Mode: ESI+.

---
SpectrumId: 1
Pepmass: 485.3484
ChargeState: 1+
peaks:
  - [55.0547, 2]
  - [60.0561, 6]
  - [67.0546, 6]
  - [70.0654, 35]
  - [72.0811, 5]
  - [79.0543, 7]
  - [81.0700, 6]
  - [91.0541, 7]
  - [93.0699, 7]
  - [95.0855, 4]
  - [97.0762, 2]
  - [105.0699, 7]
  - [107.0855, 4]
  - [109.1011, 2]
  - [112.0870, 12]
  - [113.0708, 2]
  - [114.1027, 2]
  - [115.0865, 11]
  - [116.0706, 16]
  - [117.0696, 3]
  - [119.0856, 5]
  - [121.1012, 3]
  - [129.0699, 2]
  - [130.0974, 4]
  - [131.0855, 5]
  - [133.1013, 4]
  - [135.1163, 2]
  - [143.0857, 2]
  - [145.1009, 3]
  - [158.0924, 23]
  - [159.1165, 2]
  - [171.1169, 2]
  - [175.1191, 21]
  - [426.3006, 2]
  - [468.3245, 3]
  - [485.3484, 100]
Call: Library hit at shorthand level: FA 22:6 amide of arginine | C28H44N4O3 | [M+H]+. Belongs to N-acyl amide. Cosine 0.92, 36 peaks. Elutes at 370 s.
Peak assignments: 485.3484: C28H45N4O3+ precursor | 175.1191: C6H15N4O2+ | 171.1169: C13H15+ | 159.1165: C12H15+ | 158.0924: C6H12N3O2+ | 145.1009: C11H13+ | 143.0857: C11H11+ | 133.1013: C10H13+ | 131.0855: C10H11+ | 130.0974: C5H12N3O+ | 129.0699: C10H9+ | 121.1012: C9H13+ | 119.0856: C9H11+ | 117.0696: C9H9+ | 116.0706: C5H10NO2+ | 115.0865: C5H11N2O+ | 114.1027: C5H12N3+ | 113.0708: C5H9N2O+ | 112.0870: C5H10N3+ | 109.1011: C8H13+ | 107.0855: C8H11+ | 105.0699: C8H9+ | 97.0762: C5H9N2+ | 95.0855: C7H11+ | 93.0699: C7H9+ | 91.0541: C7H7+ | 81.0700: C6H9+ | 79.0543: C6H7+ | 72.0811: C4H10N+ | 70.0654: C4H8N+ | 67.0546: C5H7+ | 55.0547: C4H7+

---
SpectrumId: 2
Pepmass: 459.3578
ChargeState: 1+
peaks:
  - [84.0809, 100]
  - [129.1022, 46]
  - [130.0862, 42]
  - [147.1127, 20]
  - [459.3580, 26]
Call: The ion is C28H47N2O3+. Class: Carboxylic acids and derivatives. Elutes at 370 s.
Peak assignments: 459.3580: C28H47N2O3+ precursor | 147.1127: C6H15N2O2+ | 130.0862: C6H12NO2+ | 129.1022: C6H13N2O+ | 84.0809: C5H10N+

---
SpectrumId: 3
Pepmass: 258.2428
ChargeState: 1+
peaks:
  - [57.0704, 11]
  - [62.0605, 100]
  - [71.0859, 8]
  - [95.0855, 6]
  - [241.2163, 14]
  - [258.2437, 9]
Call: NAE 13:0, C15H31NO2, [M+H]+; N-acylethanolamine by its class-specific fragments. Elutes at 368 s.
Peak assignments: 258.2437: C15H32NO2+ precursor | 241.2163: C15H29O2+ loss of NH3 | 95.0855: C7H11+ | 71.0859: C5H11+ | 62.0605: C2H8NO+ | 57.0704: C4H9+

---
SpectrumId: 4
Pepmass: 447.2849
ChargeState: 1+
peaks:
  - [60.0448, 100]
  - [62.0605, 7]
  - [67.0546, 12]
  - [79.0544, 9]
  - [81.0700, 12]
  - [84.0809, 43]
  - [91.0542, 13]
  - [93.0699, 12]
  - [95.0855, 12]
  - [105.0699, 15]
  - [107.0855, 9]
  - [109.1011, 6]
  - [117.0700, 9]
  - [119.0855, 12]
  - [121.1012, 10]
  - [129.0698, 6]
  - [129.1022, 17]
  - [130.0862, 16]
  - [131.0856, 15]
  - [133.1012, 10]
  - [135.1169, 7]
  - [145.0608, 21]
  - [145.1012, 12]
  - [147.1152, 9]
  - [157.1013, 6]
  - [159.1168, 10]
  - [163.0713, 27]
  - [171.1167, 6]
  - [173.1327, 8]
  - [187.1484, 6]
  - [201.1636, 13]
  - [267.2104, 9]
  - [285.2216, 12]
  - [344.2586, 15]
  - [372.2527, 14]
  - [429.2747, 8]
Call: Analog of FA 20:5 amide of serine; mass difference +57.0215, +C2H3NO. Formula C25H38N2O5, [M+H]+. The link is tentative. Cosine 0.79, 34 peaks. Elutes at 371 s.
Peak assignments: 267.2104: C20H27+ | 201.1636: C15H21+ | 187.1484: C14H19+ | 173.1327: C13H17+ | 171.1167: C13H15+ | 163.0713: C5H11N2O4+ | 159.1168: C12H15+ | 157.1013: C12H13+ | 145.1012: C11H13+ | 145.0608: C5H9N2O3+ | 135.1169: C10H15+ | 133.1012: C10H13+ | 131.0856: C10H11+ | 129.0698: C10H9+ | 121.1012: C9H13+ | 119.0855: C9H11+ | 117.0700: C9H9+ | 109.1011: C8H13+ | 107.0855: C8H11+ | 105.0699: C8H9+ | 95.0855: C7H11+ | 93.0699: C7H9+ | 91.0542: C7H7+ | 81.0700: C6H9+ | 79.0544: C6H7+ | 67.0546: C5H7+ | 60.0448: C2H6NO+

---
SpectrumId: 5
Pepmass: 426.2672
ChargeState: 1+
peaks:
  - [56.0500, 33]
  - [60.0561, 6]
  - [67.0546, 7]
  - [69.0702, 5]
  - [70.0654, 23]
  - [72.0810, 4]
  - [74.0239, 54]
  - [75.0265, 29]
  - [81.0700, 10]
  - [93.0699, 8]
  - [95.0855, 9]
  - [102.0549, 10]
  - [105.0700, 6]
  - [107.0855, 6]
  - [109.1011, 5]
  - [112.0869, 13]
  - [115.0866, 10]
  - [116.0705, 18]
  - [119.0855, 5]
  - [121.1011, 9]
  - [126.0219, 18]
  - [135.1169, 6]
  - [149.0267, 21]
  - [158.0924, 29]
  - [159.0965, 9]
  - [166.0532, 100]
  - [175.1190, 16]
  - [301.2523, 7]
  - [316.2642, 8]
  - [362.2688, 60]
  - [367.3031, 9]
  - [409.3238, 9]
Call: C23H40NO4S+; most likely C23H39NO4S as [M+H]+. No structure assigned. Elutes at 370 s.
Peak assignments: 362.2688: C22H36NO3+ loss of CH4OS | 316.2642: C21H34NO+ | 301.2523: C21H33O+ | 166.0532: C5H12NO3S+ | 149.0267: C5H9O3S+ | 135.1169: C10H15+ | 126.0219: C2H8NO3S+ | 121.1011: C9H13+ | 119.0855: C9H11+ | 116.0705: C5H10NO2+ | 109.1011: C8H13+ | 107.0855: C8H11+ | 105.0700: C8H9+ | 102.0549: C4H8NO2+ | 95.0855: C7H11+ | 93.0699: C7H9+ | 81.0700: C6H9+ | 75.0265: C3H7S+ | 74.0239: C2H4NO2+ | 72.0810: C4H10N+ | 70.0654: C4H8N+ | 69.0702: C5H9+ | 67.0546: C5H7+ | 56.0500: C3H6N+

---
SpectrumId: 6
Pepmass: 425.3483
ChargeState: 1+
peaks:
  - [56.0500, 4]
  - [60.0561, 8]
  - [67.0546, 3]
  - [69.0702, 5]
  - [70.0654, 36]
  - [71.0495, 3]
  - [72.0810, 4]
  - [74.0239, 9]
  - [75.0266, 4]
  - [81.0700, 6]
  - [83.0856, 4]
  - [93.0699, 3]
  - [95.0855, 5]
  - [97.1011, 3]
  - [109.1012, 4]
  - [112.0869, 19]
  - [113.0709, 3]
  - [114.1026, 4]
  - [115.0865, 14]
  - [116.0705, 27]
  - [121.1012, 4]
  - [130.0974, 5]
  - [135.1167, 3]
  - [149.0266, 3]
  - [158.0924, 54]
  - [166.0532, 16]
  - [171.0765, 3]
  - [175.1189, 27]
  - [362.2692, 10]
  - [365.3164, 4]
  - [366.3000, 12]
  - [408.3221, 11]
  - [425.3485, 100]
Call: C23H45N4O3+; most likely C23H44N4O3 as [M+H]+. No structure assigned. Class: Carboxylic acids and derivatives. Elutes at 369 s.
Peak assignments: 425.3485: C23H45N4O3+ precursor | 408.3221: C23H42N3O3+ loss of NH3 | 366.3000: C22H40NO3+ loss of CH5N3 | 365.3164: C22H41N2O2+ loss of CH4N2O | 175.1189: C6H15N4O2+ | 171.0765: C7H11N2O3+ | 158.0924: C6H12N3O2+ | 135.1167: C10H15+ | 130.0974: C5H12N3O+ | 121.1012: C9H13+ | 116.0705: C5H10NO2+ | 115.0865: C5H11N2O+ | 114.1026: C5H12N3+ | 113.0709: C5H9N2O+ | 112.0869: C5H10N3+ | 109.1012: C8H13+ | 97.1011: C7H13+ | 95.0855: C7H11+ | 93.0699: C7H9+ | 83.0856: C6H11+ | 81.0700: C6H9+ | 74.0239: C2H4NO2+ | 72.0810: C4H10N+ | 71.0495: C4H7O+ | 70.0654: C4H8N+ | 69.0702: C5H9+ | 67.0546: C5H7+ | 56.0500: C3H6N+

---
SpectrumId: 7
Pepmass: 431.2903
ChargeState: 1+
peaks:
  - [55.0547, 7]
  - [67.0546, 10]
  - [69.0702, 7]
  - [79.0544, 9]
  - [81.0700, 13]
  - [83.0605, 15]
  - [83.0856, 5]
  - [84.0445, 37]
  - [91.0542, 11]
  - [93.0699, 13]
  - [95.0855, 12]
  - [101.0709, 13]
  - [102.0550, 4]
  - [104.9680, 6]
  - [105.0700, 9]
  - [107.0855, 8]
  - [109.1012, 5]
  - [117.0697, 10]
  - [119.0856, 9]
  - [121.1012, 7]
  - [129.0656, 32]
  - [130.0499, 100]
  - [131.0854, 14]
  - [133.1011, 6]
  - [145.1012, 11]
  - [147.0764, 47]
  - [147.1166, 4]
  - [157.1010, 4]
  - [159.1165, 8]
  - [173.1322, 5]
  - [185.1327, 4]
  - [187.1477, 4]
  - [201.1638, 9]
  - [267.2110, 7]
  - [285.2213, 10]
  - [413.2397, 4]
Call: C25H39N2O4+; most likely C25H38N2O4 as [M+H]+. No structure assigned. Class: Carboxylic acids and derivatives. Elutes at 372 s.
Peak assignments: 285.2213: C20H29O+ | 267.2110: C20H27+ | 201.1638: C15H21+ | 187.1477: C14H19+ | 185.1327: C14H17+ | 173.1322: C13H17+ | 159.1165: C12H15+ | 157.1010: C12H13+ | 147.1166: C11H15+ | 147.0764: C5H11N2O3+ | 145.1012: C11H13+ | 133.1011: C10H13+ | 131.0854: C10H11+ | 130.0499: C5H8NO3+ | 129.0656: C5H9N2O2+ | 121.1012: C9H13+ | 119.0856: C9H11+ | 117.0697: C9H9+ | 109.1012: C8H13+ | 107.0855: C8H11+ | 105.0700: C8H9+ | 102.0550: C4H8NO2+ | 101.0709: C4H9N2O+ | 95.0855: C7H11+ | 93.0699: C7H9+ | 91.0542: C7H7+ | 84.0445: C4H6NO+ | 83.0856: C6H11+ | 83.0605: C4H7N2+ | 81.0700: C6H9+ | 79.0544: C6H7+ | 69.0702: C5H9+ | 67.0546: C5H7+ | 55.0547: C4H7+

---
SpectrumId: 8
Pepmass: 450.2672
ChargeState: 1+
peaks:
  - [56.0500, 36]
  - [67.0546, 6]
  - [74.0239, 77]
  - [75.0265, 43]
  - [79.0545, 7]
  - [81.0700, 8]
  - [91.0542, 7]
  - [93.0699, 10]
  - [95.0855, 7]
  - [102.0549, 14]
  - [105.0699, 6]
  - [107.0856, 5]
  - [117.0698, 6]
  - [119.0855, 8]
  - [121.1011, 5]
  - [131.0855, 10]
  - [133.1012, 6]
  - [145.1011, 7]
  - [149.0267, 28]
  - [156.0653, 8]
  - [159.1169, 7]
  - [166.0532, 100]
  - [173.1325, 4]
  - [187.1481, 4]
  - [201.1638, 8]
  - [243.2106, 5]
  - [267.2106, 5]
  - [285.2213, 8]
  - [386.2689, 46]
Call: The ion is C25H40NO4S+. Class: Carboxylic acids and derivatives. Elutes at 372 s.
Peak assignments: 386.2689: C24H36NO3+ loss of CH4OS | 285.2213: C20H29O+ | 267.2106: C20H27+ | 243.2106: C18H27+ | 201.1638: C15H21+ | 187.1481: C14H19+ | 173.1325: C13H17+ | 166.0532: C5H12NO3S+ | 159.1169: C12H15+ | 156.0653: C7H10NO3+ | 149.0267: C5H9O3S+ | 145.1011: C11H13+ | 133.1012: C10H13+ | 131.0855: C10H11+ | 121.1011: C9H13+ | 119.0855: C9H11+ | 117.0698: C9H9+ | 107.0856: C8H11+ | 105.0699: C8H9+ | 102.0549: C4H8NO2+ | 95.0855: C7H11+ | 93.0699: C7H9+ | 91.0542: C7H7+ | 81.0700: C6H9+ | 79.0545: C6H7+ | 75.0265: C3H7S+ | 74.0239: C2H4NO2+ | 67.0546: C5H7+ | 56.0500: C3H6N+

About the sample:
Source given for the study: environmental samples
Acquired on: Q Exactive
This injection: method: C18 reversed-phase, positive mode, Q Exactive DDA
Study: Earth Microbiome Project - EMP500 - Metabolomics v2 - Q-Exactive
